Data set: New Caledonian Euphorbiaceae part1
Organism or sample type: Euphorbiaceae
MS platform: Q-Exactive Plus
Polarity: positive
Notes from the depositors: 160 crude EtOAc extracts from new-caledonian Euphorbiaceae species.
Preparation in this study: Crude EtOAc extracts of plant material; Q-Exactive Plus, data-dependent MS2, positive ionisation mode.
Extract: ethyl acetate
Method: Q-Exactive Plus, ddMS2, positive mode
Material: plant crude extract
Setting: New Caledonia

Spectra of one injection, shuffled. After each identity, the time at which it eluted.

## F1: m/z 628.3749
data = {404.1237: (100, "C22H18N3O5+"), 516.2494: (86, "C30H34N3O5+"), 628.3726: (48, "C38H50N3O5+ (precursor)"), 136.0392: (30, "C7H6NO2+"), 517.2534: 19, 134.0603: (14, "C8H8NO+"), 405.1265: 13, 248.1638: 13, 81.0702: 7, 121.1010: 3, 109.1011: 3, 190.0626: 2, 95.0858: 2, 107.0856: 2}
Which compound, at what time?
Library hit: Bemotrizinol; C38H49N3O5; [M+H]+; CCCCC(CC)COc1ccc(-c2nc(-c3ccc(OC)cc3)nc(-c3ccc(OCC(CC)CCCC)cc3O)n2)c(O)c1. Stereochemistry is not determined. RT = 10.7 min

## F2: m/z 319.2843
data = {89.0601: 100, 57.0706: (51, "C4H9+"), 71.0861: (38, "C5H11+"), 85.1017: (23, "C6H13+"), 95.0858: 6, 69.0703: (5, "C5H9+"), 81.0701: 5, 133.0863: 5, 107.0854: 5, 109.1013: 3, 93.0703: 3, 151.0965: (3, "C6H15O4+"), 121.1011: 2, 133.1010: 2}
Identity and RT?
Triethylene Glycol Monododecyl Ether, C18H38O4, [M+H]+, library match (level 2). SMILES CCCCCCCCCCCCOCCOCCOCCO The spectrum does not place double bonds or branches. RT = 6.8 min

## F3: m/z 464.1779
data = {85.0288: (100, "C4H5O2+"), 73.0289: (89, "C3H5O2+"), 153.0544: (79, "C8H9O3+"), 97.0287: (76, "C5H5O2+"), 115.0390: (42, "C5H7O3+"), 133.0494: (37, "C5H9O4+"), 127.0390: (30, "C6H7O3+"), 69.0340: (25, "C4H5O+"), 57.0341: (23, "C3H5O+"), 121.0283: (22, "C7H5O2+"), 145.0495: (21, "C6H9O4+"), 151.0387: 17, 61.0289: (12, "C2H5O2+"), 445.2767: 10}
Which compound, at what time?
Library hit: Gaultherin; C19H26O12; [M+NH4]+; COC(=O)c1ccccc1OC1OC(COC2OCC(O)C(O)C2O)C(O)C(O)C1O. Isomers are not excluded. RT = 1.6 min

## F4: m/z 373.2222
data = {135.1167: (100, "C10H15+"), 109.1013: (81, "C8H13+"), 193.1587: (41, "C13H21O+"), 175.1477: (40, "C13H19+"), 119.0856: (23, "C9H11+"), 133.1014: (21, "C10H13+"), 95.0857: (16, "C7H11+"), 137.0954: (15, "C9H13O+"), 69.0704: 13, 121.1012: 12, 151.1484: (11, "C11H19+"), 107.0861: (10, "C8H11+"), 65.0513: 8, 81.0704: (8, "C6H9+")}
What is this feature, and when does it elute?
Level 2: C19H32O7 | [M+H]+ | CC1=C(CCC(C)OC2OC(CO)C(O)C(O)C2O)C(C)(C)CC(=O)C1 Stereochemistry is not determined. RT = 2.3 min

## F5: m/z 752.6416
data = {752.6407: (100, "C45H86NO7+ (precursor)"), 58.0659: (25, "C3H8N+"), 116.0709: (10, "C5H10NO2+"), 144.1019: (10, "C7H14NO2+"), 95.0860: (8, "C7H11+"), 81.0704: (7, "C6H9+"), 57.0707: (6, "C4H9+"), 69.0706: (6, "C5H9+"), 83.0861: (6, "C6H11+"), 71.0861: (5, "C5H11+"), 470.3846: (5, "C27H52NO5+"), 109.1016: (5, "C8H13+"), 60.0815: 5, 67.0549: (4, "C5H7+")}
Which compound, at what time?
DGTS or DGTA betaine lipid; DGTS 35:1; C45H85NO7; [M+H]+. RT = 8.1 min

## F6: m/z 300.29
data = {62.0607: (100, "C2H8NO+"), 255.2106: 32, 119.0857: (20, "C9H11+"), 109.1014: (16, "C8H13+"), 95.0858: (14, "C7H11+"), 57.0706: (12, "C4H9+"), 147.1167: (12, "C11H15+"), 107.0858: (12, "C8H11+"), 145.1010: 11, 71.0860: (11, "C5H11+"), 81.0703: (9, "C6H9+"), 283.2625: (9, "C18H35O2+ loss of NH3"), 133.1013: (8, "C10H13+"), 105.0702: (8, "C8H9+")}
Identity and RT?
N-acylethanolamine; NAE 16:0; C18H37NO2; [M+H]+. Branching and the place of the chain on the backbone are not determined. RT = 6.9 min
